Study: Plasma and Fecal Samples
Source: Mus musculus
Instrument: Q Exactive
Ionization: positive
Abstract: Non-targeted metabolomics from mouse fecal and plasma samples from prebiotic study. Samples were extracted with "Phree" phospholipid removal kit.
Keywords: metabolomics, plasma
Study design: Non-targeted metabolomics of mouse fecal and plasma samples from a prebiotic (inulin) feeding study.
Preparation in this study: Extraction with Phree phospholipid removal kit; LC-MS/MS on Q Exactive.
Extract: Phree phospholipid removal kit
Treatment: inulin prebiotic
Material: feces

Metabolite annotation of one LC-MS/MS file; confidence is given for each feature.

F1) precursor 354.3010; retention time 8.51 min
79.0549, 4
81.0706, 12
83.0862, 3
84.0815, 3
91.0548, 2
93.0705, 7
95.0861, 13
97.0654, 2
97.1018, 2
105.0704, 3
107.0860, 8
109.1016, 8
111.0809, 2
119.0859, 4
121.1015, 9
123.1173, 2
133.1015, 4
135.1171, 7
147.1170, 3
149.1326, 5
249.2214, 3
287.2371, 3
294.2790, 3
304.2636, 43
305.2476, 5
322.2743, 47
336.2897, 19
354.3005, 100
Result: Likely formula C21H39NO3 ([M+H]+, ion C21H40NO3+). Confidence 0.82.
Fragment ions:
- 79.0549 = C6H7+
- 81.0706 = C6H9+
- 83.0862 = C6H11+
- 84.0815 = C5H10N+
- 91.0548 = C7H7+
- 93.0705 = C7H9+
- 95.0861 = C7H11+
- 97.0654 = C6H9O+
- 97.1018 = C7H13+
- 105.0704 = C8H9+
- 107.0860 = C8H11+
- 109.1016 = C8H13+
- 111.0809 = C7H11O+
- 119.0859 = C9H11+
- 121.1015 = C9H13+
- 123.1173 = C9H15+
- 133.1015 = C10H13+
- 135.1171 = C10H15+
- 147.1170 = C11H15+
- 149.1326 = C11H17+
- 249.2214 = C17H29O+ loss of C4H11NO2
- 287.2371 = C20H31O+ loss of CH9NO2
- 294.2790 = C19H36NO+ loss of C2H4O2
- 304.2636 = C20H34NO+ loss of CH6O2
- 305.2476 = C20H33O2+ loss of CH7NO
- 322.2743 = C20H36NO2+ loss of CH4O
- 336.2897 = C21H38NO2+ loss of H2O
- 354.3005 = C21H40NO3+ precursor

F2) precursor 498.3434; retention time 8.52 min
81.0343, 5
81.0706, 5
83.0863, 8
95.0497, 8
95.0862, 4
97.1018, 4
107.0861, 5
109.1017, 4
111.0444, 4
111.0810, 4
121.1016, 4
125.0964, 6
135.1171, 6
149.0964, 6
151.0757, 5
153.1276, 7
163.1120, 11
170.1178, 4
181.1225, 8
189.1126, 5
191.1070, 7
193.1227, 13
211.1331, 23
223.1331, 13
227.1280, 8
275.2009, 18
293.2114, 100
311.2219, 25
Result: Composition C27H48NO7+; not identified further. Confidence 0.91.
Fragment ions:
- 81.0343 = C5H5O+
- 81.0706 = C6H9+
- 83.0863 = C6H11+
- 95.0497 = C6H7O+
- 95.0862 = C7H11+
- 97.1018 = C7H13+
- 107.0861 = C8H11+
- 109.1017 = C8H13+
- 111.0444 = C6H7O2+
- 121.1016 = C9H13+
- 125.0964 = C8H13O+
- 135.1171 = C10H15+
- 149.0964 = C10H13O+
- 151.0757 = C9H11O2+
- 153.1276 = C10H17O+
- 163.1120 = C11H15O+
- 181.1225 = C11H17O2+
- 189.1126 = C9H17O4+
- 191.1070 = C12H15O2+
- 193.1227 = C12H17O2+
- 211.1331 = C12H19O3+
- 223.1331 = C13H19O3+
- 227.1280 = C12H19O4+
- 275.2009 = C18H27O2+
- 293.2114 = C18H29O3+
- 311.2219 = C18H31O4+ loss of C9H17NO3

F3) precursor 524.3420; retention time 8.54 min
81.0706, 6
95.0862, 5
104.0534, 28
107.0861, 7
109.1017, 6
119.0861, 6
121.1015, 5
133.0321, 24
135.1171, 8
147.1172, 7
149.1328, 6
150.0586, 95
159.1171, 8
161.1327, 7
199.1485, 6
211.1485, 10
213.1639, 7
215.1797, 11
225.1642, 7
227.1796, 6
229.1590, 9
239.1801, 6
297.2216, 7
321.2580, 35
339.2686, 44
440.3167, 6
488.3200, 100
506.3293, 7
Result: Putatively Met-DCA (C29H49NO5S, [M+H]+): C12(C)C(O)CC3C(CCC4CC(O)CCC43C)C1CCC2C(C)CCC(=O)NC(CCSC)C(=O)O The spectrum does not separate it from Met-HDCA (CSCCC(NC(=O)CCC(C)C1CCC2C3CC(O)C4CC(O)CCC4(C)C3CCC12C)C(=O)O).
Fragment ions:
- 81.0706 = C6H9+
- 95.0862 = C7H11+
- 104.0534 = C4H10NS+
- 107.0861 = C8H11+
- 109.1017 = C8H13+
- 119.0861 = C9H11+
- 121.1015 = C9H13+
- 133.0321 = C5H9O2S+
- 135.1171 = C10H15+
- 147.1172 = C11H15+
- 149.1328 = C11H17+
- 150.0586 = C5H12NO2S+
- 159.1171 = C12H15+
- 161.1327 = C12H17+
- 199.1485 = C15H19+
- 211.1485 = C16H19+
- 213.1639 = C16H21+
- 215.1797 = C16H23+
- 225.1642 = C17H21+
- 227.1796 = C17H23+
- 229.1590 = C16H21O+
- 239.1801 = C18H23+
- 297.2216 = C21H29O+
- 339.2686 = C24H35O+ loss of C5H15NO4S
- 440.3167 = C28H42NO3+ loss of CH8O2S
- 488.3200 = C29H46NO3S+ loss of 2 H2O
- 506.3293 = C29H48NO4S+ loss of H2O

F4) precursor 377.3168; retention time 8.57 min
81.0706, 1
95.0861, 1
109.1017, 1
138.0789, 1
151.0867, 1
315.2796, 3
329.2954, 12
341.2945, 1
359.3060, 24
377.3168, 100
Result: Composition C23H41N2O2+; not identified further. Confidence 0.99.
Fragment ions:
- 151.0867 = C8H11N2O+
- 315.2796 = C21H35N2+ loss of C2H6O2
- 329.2954 = C22H37N2+ loss of CH4O2
- 359.3060 = C23H39N2O+ loss of H2O
- 377.3168 = C23H41N2O2+ precursor

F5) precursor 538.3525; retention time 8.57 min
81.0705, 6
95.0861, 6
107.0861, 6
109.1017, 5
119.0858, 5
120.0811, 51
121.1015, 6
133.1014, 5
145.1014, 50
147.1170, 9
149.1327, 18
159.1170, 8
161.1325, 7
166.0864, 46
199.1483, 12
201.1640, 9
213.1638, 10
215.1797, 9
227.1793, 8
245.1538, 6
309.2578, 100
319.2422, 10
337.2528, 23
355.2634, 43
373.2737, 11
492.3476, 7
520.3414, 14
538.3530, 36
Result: Likely formula C33H47NO5 ([M+H]+, ion C33H48NO5+). Confidence 0.92.
Fragment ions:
- 81.0705 = C6H9+
- 95.0861 = C7H11+
- 107.0861 = C8H11+
- 109.1017 = C8H13+
- 119.0858 = C9H11+
- 120.0811 = C8H10N+
- 121.1015 = C9H13+
- 133.1014 = C10H13+
- 145.1014 = C11H13+
- 147.1170 = C11H15+
- 149.1327 = C11H17+
- 159.1170 = C12H15+
- 161.1325 = C12H17+
- 166.0864 = C9H12NO2+
- 199.1483 = C15H19+
- 201.1640 = C15H21+
- 213.1638 = C16H21+
- 215.1797 = C16H23+
- 227.1793 = C17H23+
- 245.1538 = C16H21O2+
- 309.2578 = C23H33+
- 319.2422 = C24H31+
- 337.2528 = C24H33O+
- 355.2634 = C24H35O2+ loss of C9H13NO3
- 373.2737 = C24H37O3+ loss of C9H11NO2
- 492.3476 = C32H46NO3+ loss of CH2O2
- 520.3414 = C33H46NO4+ loss of H2O
- 538.3530 = C33H48NO5+ precursor
Ranked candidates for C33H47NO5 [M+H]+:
- CC(CCC(=O)NC(Cc1ccccc1)C(=O)O)C1CCC2C3CCC4CC(O)CCC4(C)C3CC(=O)C12C (in silico) (17%)
- something else (83%)

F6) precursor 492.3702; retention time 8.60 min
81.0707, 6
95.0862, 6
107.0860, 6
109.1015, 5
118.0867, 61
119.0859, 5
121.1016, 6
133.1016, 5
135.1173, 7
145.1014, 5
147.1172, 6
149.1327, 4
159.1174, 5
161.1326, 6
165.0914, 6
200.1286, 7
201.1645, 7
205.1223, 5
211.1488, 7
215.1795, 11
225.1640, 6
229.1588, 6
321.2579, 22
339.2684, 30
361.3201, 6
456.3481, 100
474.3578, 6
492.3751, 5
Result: Val-UDCA, CC(C)C(NC(=O)CCC(C)C1CCC2C3C(O)CC4CC(O)CCC4(C)C3CCC12C)C(=O)O or a close isomer (C29H49NO5, [M+H]+). Likely class: Steroids and steroid derivatives. Confidence 0.93.
Fragment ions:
- 81.0707 = C6H9+
- 95.0862 = C7H11+
- 107.0860 = C8H11+
- 109.1015 = C8H13+
- 118.0867 = C5H12NO2+
- 119.0859 = C9H11+
- 121.1016 = C9H13+
- 133.1016 = C10H13+
- 135.1173 = C10H15+
- 145.1014 = C11H13+
- 147.1172 = C11H15+
- 149.1327 = C11H17+
- 159.1174 = C12H15+
- 161.1326 = C12H17+
- 165.0914 = C10H13O2+
- 200.1286 = C10H18NO3+
- 201.1645 = C15H21+
- 205.1223 = C13H17O2+
- 211.1488 = C16H19+
- 215.1795 = C16H23+
- 225.1640 = C17H21+
- 229.1588 = C16H21O+
- 456.3481 = C29H46NO3+ loss of 2 H2O
- 474.3578 = C29H48NO4+ loss of H2O
- 492.3751 = C29H50NO5+ precursor

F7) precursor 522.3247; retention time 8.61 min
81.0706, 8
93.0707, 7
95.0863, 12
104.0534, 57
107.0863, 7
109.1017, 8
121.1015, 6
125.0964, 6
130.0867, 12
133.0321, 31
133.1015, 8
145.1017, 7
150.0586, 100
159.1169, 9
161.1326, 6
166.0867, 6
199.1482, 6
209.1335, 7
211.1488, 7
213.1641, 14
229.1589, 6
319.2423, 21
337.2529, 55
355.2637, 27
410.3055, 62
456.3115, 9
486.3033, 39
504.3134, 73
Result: Tentative composition C29H48NO5S+. Likely class: Steroids and steroid derivatives. Confidence 0.89.
Fragment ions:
- 81.0706 = C6H9+
- 93.0707 = C7H9+
- 95.0863 = C7H11+
- 104.0534 = C4H10NS+
- 107.0863 = C8H11+
- 109.1017 = C8H13+
- 121.1015 = C9H13+
- 125.0964 = C8H13O+
- 130.0867 = C6H12NO2+
- 133.0321 = C5H9O2S+
- 133.1015 = C10H13+
- 145.1017 = C11H13+
- 150.0586 = C5H12NO2S+
- 159.1169 = C12H15+
- 161.1326 = C12H17+
- 166.0867 = C9H12NO2+
- 199.1482 = C15H19+
- 209.1335 = C16H17+
- 211.1488 = C16H19+
- 213.1641 = C16H21+
- 229.1589 = C16H21O+
- 337.2529 = C24H33O+ loss of C5H15NO4S
- 355.2637 = C24H35O2+ loss of C5H13NO3S
- 410.3055 = C27H40NO2+ loss of C2H8O3S
- 456.3115 = C28H42NO4+ loss of CH6OS
- 486.3033 = C29H44NO3S+ loss of 2 H2O
- 504.3134 = C29H46NO4S+ loss of H2O

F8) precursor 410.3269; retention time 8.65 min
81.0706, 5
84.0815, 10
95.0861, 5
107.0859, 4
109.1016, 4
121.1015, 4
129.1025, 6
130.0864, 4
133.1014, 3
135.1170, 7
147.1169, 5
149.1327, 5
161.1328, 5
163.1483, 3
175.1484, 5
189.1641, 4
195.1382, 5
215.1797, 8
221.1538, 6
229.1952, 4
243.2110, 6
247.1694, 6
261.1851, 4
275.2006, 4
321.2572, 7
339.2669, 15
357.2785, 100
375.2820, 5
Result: Composition C24H44NO4+; not identified further. Likely class: Steroids and steroid derivatives. Confidence 1.00.
Fragment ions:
- 81.0706 = C6H9+
- 95.0861 = C7H11+
- 109.1016 = C8H13+
- 121.1015 = C9H13+
- 135.1170 = C10H15+
- 147.1169 = C11H15+
- 149.1327 = C11H17+
- 161.1328 = C12H17+
- 175.1484 = C13H19+
- 195.1382 = C12H19O2+
- 215.1797 = C16H23+ loss of C8H21NO4
- 221.1538 = C14H21O2+ loss of C10H23NO2
- 321.2572 = C24H33+ loss of H11NO4
- 357.2785 = C24H37O2+ loss of 2 H2O + NH3

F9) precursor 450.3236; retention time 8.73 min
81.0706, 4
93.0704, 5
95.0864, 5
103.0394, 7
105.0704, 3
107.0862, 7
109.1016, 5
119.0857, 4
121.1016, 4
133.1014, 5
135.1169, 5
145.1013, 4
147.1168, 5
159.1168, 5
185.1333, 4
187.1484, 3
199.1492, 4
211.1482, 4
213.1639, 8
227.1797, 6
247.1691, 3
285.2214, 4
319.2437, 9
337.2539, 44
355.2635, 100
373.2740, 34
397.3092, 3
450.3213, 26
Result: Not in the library, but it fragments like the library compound (CC(CCC(=O)O)C1CCC2C3C(O)CC4CC(NCC(=O)O)CCC4(C)C3CC(O)C12C) offset by -15.9949 = -O. 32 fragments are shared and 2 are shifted. Ion C26H44NO5+, neutral C26H43NO5. The link is tentative.
Fragment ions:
- 81.0706 = C6H9+
- 93.0704 = C7H9+
- 95.0864 = C7H11+
- 105.0704 = C8H9+
- 107.0862 = C8H11+
- 109.1016 = C8H13+
- 119.0857 = C9H11+
- 121.1016 = C9H13+
- 133.1014 = C10H13+
- 135.1169 = C10H15+
- 145.1013 = C11H13+
- 147.1168 = C11H15+
- 159.1168 = C12H15+
- 185.1333 = C14H17+
- 187.1484 = C14H19+
- 199.1492 = C15H19+
- 211.1482 = C16H19+
- 213.1639 = C16H21+
- 227.1797 = C17H23+
- 247.1691 = C16H23O2+
- 319.2437 = C24H31+ loss of C2H13NO5
- 337.2539 = C24H33O+ loss of C2H11NO4
- 355.2635 = C24H35O2+ loss of C2H9NO3
- 373.2740 = C24H37O3+ loss of C2H7NO2
- 450.3213 = C26H44NO5+ precursor

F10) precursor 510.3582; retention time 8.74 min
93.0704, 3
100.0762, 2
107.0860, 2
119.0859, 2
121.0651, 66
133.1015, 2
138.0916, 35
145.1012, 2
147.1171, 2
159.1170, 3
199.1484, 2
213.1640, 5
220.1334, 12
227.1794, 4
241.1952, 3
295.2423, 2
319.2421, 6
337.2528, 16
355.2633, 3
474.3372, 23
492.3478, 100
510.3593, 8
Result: Likely formula C32H47NO4 ([M+H]+, ion C32H48NO4+). Likely class: Steroids and steroid derivatives. Confidence 0.83.
Fragment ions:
- 121.0651 = C8H9O+
- 138.0916 = C8H12NO+
- 213.1640 = C16H21+
- 220.1334 = C13H18NO2+
- 319.2421 = C24H31+ loss of C8H17NO4
- 337.2528 = C24H33O+ loss of C8H15NO3
- 474.3372 = C32H44NO2+ loss of 2 H2O
- 492.3478 = C32H46NO3+ loss of H2O
- 510.3593 = C32H48NO4+ precursor

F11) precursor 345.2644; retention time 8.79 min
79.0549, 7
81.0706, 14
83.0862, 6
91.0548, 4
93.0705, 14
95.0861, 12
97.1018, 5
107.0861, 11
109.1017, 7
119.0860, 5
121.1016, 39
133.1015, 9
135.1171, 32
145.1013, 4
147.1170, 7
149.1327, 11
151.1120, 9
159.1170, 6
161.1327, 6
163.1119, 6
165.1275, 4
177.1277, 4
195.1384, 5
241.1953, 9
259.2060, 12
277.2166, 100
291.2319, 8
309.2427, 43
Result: Likely formula C19H36O5 ([M+H]+, ion C19H37O5+). Likely class: Fatty Acyls. Confidence 0.99.
Fragment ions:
- 79.0549 = C6H7+
- 81.0706 = C6H9+
- 83.0862 = C6H11+
- 91.0548 = C7H7+
- 93.0705 = C7H9+
- 95.0861 = C7H11+
- 97.1018 = C7H13+
- 107.0861 = C8H11+
- 109.1017 = C8H13+
- 119.0860 = C9H11+
- 121.1016 = C9H13+
- 133.1015 = C10H13+
- 135.1171 = C10H15+
- 145.1013 = C11H13+
- 147.1170 = C11H15+ loss of C8H22O5
- 149.1327 = C11H17+ loss of C8H20O5
- 151.1120 = C10H15O+ loss of C9H22O4
- 159.1170 = C12H15+ loss of C7H22O5
- 161.1327 = C12H17+ loss of C7H20O5
- 163.1119 = C11H15O+ loss of C8H22O4
- 165.1275 = C11H17O+ loss of C8H20O4
- 177.1277 = C12H17O+ loss of C7H20O4
- 241.1953 = C18H25+ loss of CH12O5
- 259.2060 = C18H27O+ loss of CH10O4
- 277.2166 = C18H29O2+ loss of CH8O3
- 291.2319 = C19H31O2+ loss of 3 H2O
- 309.2427 = C19H33O3+ loss of 2 H2O

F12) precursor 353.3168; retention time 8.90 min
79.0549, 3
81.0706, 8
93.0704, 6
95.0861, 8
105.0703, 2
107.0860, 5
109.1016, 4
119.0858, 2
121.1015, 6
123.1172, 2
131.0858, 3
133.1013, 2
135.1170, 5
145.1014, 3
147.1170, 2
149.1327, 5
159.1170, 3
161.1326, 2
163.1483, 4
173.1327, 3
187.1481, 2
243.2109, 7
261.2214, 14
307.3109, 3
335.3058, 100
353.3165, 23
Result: Likely formula C21H40N2O2 ([M+H]+, ion C21H41N2O2+). Confidence 0.71.
Fragment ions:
- 81.0706 = C6H9+
- 93.0704 = C7H9+
- 95.0861 = C7H11+
- 107.0860 = C8H11+
- 109.1016 = C8H13+
- 121.1015 = C9H13+
- 135.1170 = C10H15+
- 149.1327 = C11H17+
- 163.1483 = C12H19+ loss of C9H22N2O2
- 243.2109 = C18H27+ loss of C3H14N2O2
- 261.2214 = C18H29O+ loss of C3H12N2O
- 335.3058 = C21H39N2O+ loss of H2O
- 353.3165 = C21H41N2O2+ precursor
